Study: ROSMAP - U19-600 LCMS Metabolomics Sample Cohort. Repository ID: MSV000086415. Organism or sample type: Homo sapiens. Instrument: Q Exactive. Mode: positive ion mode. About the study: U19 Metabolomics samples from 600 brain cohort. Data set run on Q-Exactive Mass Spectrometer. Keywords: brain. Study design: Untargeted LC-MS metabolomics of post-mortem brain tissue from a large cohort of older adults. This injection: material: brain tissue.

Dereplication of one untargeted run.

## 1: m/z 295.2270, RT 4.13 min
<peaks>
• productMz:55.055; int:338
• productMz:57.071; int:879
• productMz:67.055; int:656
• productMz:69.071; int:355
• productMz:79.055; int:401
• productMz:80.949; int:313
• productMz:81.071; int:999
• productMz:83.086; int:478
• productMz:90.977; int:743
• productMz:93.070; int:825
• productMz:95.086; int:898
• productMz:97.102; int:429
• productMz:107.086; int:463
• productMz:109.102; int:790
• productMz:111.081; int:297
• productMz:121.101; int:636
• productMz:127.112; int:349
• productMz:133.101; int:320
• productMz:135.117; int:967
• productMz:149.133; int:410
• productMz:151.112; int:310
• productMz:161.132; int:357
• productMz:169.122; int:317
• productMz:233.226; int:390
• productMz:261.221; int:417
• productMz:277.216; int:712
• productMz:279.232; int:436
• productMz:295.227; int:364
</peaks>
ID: Ion formula C18H31O3+; adduct and structure open.
Assigned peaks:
295.227 precursor
277.216 C18H29O2+
233.226 C17H29+
169.122 C10H17O2+
161.132 C12H17+
151.112 C10H15O+
149.133 C11H17+
135.117 C10H15+
133.101 C10H13+
127.112 C8H15O+
121.101 C9H13+
111.081 C7H11O+
109.102 C8H13+
107.086 C8H11+
97.102 C7H13+
95.086 C7H11+
93.070 C7H9+
83.086 C6H11+
81.071 C6H9+
79.055 C6H7+
69.071 C5H9+
67.055 C5H7+
57.071 C4H9+
55.055 C4H7+

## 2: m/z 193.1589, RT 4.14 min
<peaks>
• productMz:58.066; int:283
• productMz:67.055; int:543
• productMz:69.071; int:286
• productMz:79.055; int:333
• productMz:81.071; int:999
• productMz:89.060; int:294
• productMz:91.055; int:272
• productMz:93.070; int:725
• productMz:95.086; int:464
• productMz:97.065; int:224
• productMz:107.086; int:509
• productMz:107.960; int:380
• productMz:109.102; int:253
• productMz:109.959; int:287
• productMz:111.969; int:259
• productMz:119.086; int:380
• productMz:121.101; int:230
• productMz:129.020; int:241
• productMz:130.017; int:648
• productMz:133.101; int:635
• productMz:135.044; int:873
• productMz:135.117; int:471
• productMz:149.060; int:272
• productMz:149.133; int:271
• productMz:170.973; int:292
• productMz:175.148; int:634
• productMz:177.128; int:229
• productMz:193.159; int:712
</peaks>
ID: Ion formula C13H21O+; adduct and structure open. May be an in-source fragment.
Assigned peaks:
193.159 precursor
177.128 C12H17O+
175.148 C13H19+
149.133 C11H17+
135.117 C10H15+
133.101 C10H13+
121.101 C9H13+
119.086 C9H11+
109.102 C8H13+
107.086 C8H11+
97.065 C6H9O+
95.086 C7H11+
93.070 C7H9+
91.055 C7H7+
81.071 C6H9+
79.055 C6H7+
69.071 C5H9+
67.055 C5H7+

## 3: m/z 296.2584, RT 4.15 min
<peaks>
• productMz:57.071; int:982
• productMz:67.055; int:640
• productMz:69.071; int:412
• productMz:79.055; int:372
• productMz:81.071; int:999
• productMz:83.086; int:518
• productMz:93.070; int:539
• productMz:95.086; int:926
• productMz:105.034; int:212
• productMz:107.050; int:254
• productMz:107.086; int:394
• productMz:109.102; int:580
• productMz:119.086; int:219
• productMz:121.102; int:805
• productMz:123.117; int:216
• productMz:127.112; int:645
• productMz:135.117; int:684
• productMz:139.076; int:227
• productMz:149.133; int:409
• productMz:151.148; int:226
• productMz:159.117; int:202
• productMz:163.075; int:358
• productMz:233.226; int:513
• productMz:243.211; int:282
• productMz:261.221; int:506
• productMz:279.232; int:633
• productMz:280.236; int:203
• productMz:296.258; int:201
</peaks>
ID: Ion formula C18H34NO2+; adduct and structure open.
Assigned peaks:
296.258 precursor
279.232 C18H31O2+
243.211 C18H27+
233.226 C17H29+
159.117 C12H15+
151.148 C11H19+
149.133 C11H17+
139.076 C8H11O2+
135.117 C10H15+
127.112 C8H15O+
123.117 C9H15+
121.102 C9H13+
119.086 C9H11+
109.102 C8H13+
107.086 C8H11+
107.050 C7H7O+
105.034 C7H5O+
95.086 C7H11+
93.070 C7H9+
83.086 C6H11+
81.071 C6H9+
79.055 C6H7+
69.071 C5H9+
67.055 C5H7+
57.071 C4H9+

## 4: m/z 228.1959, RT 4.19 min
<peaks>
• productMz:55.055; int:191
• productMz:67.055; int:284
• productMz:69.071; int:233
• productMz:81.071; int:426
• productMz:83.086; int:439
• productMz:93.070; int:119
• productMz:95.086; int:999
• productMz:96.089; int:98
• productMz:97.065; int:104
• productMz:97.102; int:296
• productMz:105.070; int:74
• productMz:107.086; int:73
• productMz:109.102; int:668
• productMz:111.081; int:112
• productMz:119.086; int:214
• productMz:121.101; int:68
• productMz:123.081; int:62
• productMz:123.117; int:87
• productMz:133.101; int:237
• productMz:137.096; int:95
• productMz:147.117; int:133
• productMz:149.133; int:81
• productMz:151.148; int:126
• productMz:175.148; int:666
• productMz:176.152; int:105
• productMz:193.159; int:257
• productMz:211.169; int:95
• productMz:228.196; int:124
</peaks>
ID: Ion formula C13H26NO2+; adduct and structure open. Class: Fatty Acyls.
Assigned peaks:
228.196 precursor
211.169 C13H23O2+
193.159 C13H21O+
175.148 C13H19+
151.148 C11H19+
149.133 C11H17+
147.117 C11H15+
133.101 C10H13+
123.117 C9H15+
123.081 C8H11O+
121.101 C9H13+
119.086 C9H11+
111.081 C7H11O+
109.102 C8H13+
107.086 C8H11+
105.070 C8H9+
97.102 C7H13+
97.065 C6H9O+
95.086 C7H11+
93.070 C7H9+
83.086 C6H11+
81.071 C6H9+
69.071 C5H9+
67.055 C5H7+
55.055 C4H7+

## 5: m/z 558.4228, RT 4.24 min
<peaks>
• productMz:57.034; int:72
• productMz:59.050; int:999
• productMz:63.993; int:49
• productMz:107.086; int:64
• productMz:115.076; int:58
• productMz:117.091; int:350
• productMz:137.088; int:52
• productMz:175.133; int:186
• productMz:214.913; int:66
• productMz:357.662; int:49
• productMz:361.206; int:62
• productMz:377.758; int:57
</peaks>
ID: [M+NH4]+ of C27H56O10: PPG (9), CC(O)COC(C)COC(C)COC(C)COC(C)COC(C)COC(C)COC(C)COC(C)CO. Class: Organooxygen compounds.
Assigned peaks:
175.133 C9H19O3+
117.091 C6H13O2+
115.076 C6H11O2+
107.086 C8H11+
59.050 C3H7O+
57.034 C3H5O+
Structure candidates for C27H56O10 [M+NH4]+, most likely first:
PPG (9), CC(O)COC(C)COC(C)COC(C)COC(C)COC(C)COC(C)COC(C)COC(C)CO: 0.96
none of these: 0.04
